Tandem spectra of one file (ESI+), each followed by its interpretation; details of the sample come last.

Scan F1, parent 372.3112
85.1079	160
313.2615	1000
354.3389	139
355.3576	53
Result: Ion formula C21H42NO4+; adduct and structure open. (p = 0.97). RT = 6.0 min

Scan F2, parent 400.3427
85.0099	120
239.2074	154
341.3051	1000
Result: Ion formula C23H46NO4+; adduct and structure open. (p = 1.00). RT = 7.4 min.
Annotated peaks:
  341.3051 C21H41O3+ (loss of C2H5NO)

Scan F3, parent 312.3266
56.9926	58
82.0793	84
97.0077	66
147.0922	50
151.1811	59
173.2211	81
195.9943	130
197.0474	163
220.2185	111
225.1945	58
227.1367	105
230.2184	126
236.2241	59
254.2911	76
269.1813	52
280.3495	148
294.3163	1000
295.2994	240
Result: Ion formula C20H42NO+; adduct and structure open. (p = 0.98). RT = 12.5 min.
Annotated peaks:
  295.2994 C20H39O+ (loss of NH3)
  294.3163 C20H40N+ (loss of H2O)

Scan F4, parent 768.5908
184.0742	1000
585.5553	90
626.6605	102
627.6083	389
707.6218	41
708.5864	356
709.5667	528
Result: Level 3: PC O-36:4 | C44H82NO7P | [M+H]+. Only the total of carbons and double bonds is known. RT = 20.1 min.
Annotated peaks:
  627.6083 C43H79O2+
  184.0742 C5H15NO4P+

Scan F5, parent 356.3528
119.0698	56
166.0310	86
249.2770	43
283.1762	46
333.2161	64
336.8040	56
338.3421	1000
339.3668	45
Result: Ion formula C22H46NO2+; adduct and structure open. (p = 0.98). RT = 20.1 min.
Annotated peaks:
  338.3421 C22H44NO+ (loss of H2O)

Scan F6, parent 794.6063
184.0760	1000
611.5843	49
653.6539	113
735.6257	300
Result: Likely formula C46H84NO7P ([M+H]+, ion C46H85NO7P+). Likely class: Glycerophospholipids. (p = 1.00). RT = 20.3 min.
Annotated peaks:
  184.0760 C12H10NO+

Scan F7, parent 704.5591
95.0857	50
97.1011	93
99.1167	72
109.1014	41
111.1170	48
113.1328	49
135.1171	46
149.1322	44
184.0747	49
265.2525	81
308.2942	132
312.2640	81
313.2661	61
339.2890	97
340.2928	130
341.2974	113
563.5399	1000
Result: Likely formula C39H78NO7P ([M+H]+, ion C39H79NO7P+). Likely class: Glycerophospholipids. (p = 0.97). RT = 22.1 min.
Annotated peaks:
  563.5399 C37H71O3+
  339.2890 C21H39O3+
  308.2942 C20H38NO+
  265.2525 C18H33O+
  149.1322 C11H17+
  135.1171 C10H15+
  113.1328 C8H17+
  111.1170 C8H15+
  109.1014 C8H13+
  99.1167 C7H15+
  97.1011 C7H13+
  95.0857 C7H11+

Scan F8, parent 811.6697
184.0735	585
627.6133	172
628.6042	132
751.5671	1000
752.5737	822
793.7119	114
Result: sphingomyelin; SM 42:3;O2; C47H91N2O6P; [M+H]+. Only the total of carbons and double bonds is known. RT = 22.4 min.
Annotated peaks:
  628.6042 C42H78NO2+
  184.0735 C5H15NO4P+

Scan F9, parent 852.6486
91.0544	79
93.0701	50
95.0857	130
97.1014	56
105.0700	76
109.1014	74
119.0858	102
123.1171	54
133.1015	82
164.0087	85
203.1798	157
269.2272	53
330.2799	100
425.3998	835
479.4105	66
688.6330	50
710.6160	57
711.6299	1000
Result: Fragments are those of a phosphatidylethanolamine. Mass fits PE 44:4, C49H90NO8P, as [M+H]+. Sum composition; the individual chains are not resolved. RT = 24.5 min.
Annotated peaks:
  711.6299 C47H83O4+
  479.4105 C30H55O4+
  425.3998 C27H53O3+
  330.2799 C22H36NO+
  269.2272 C20H29+
  203.1798 C15H23+
  133.1015 C10H13+
  123.1171 C9H15+
  119.0858 C9H11+
  109.1014 C8H13+
  105.0700 C8H9+
  97.1014 C7H13+
  95.0857 C7H11+
  93.0701 C7H9+
  91.0544 C7H7+

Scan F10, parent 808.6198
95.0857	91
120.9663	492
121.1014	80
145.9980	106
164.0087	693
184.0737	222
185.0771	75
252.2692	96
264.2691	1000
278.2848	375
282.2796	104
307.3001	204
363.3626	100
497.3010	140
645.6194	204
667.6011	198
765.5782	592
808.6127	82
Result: Ion formula C45H88NNaO7P+; adduct and structure open. Likely class: Glycerophospholipids. This ion alone may not settle the call. (p = 0.96). RT = 25.0 min.
Annotated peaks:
  808.6127 C45H88NNaO7P+ (precursor)
  765.5782 C43H83NaO7P+ (loss of C2H5N)
  667.6011 C43H80NaO3+
  645.6194 C43H81O3+
  497.3010 C25H47NaO6P+
  363.3626 C25H47O+
  307.3001 C21H39O+
  282.2796 C18H36NO+
  278.2848 C19H36N+
  264.2691 C18H34N+
  252.2692 C17H34N+
  164.0087 C2H8NNaO4P+
  145.9980 C2H6NNaO3P+
  121.1014 C9H13+
  95.0857 C7H11+

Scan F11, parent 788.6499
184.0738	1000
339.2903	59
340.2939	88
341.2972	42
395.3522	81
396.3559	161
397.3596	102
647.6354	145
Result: The ion is best explained as C45H91NO7P+. RT = 25.0 min.
Annotated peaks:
  647.6354 C43H83O3+
  395.3522 C25H47O3+
  339.2903 C21H39O3+
  184.0738 C5H15NO4P+

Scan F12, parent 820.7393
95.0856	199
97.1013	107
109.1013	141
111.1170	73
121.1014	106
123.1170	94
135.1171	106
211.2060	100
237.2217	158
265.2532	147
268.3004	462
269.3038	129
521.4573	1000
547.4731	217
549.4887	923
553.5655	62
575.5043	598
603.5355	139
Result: Ion formula C51H98NO6+; adduct and structure open. Likely class: Glycerolipids. (p = 0.99). RT = 27.2 min.
Annotated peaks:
  603.5355 C39H71O4+
  575.5043 C37H67O4+
  549.4887 C35H65O4+
  547.4731 C35H63O4+
  521.4573 C33H61O4+
  268.3004 C18H38N+
  265.2532 C18H33O+
  237.2217 C16H29O+
  211.2060 C14H27O+
  135.1171 C10H15+
  123.1170 C9H15+
  121.1014 C9H13+
  111.1170 C8H15+
  109.1013 C8H13+
  97.1013 C7H13+
  95.0856 C7H11+

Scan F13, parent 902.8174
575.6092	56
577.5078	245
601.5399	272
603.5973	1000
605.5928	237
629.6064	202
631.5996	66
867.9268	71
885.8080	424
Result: Ion formula C57H108NO6+; adduct and structure open. (p = 1.00). RT = 28.4 min.
Annotated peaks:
  629.6064 C39H81O5+
  601.5399 C36H73O6+
  577.5078 C36H67NO4+•

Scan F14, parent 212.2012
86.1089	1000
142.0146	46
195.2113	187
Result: Ion formula C13H26NO+; adduct and structure open. (p = 0.95). RT = 32.1 min

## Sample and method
Species: Homo sapiens
Acquired on: LTQ Orbitrap Velos
Treatment: viral protein NSP10 plasmid
Strain: HEK293T
Material: cells
Time: 48 h
Dataset: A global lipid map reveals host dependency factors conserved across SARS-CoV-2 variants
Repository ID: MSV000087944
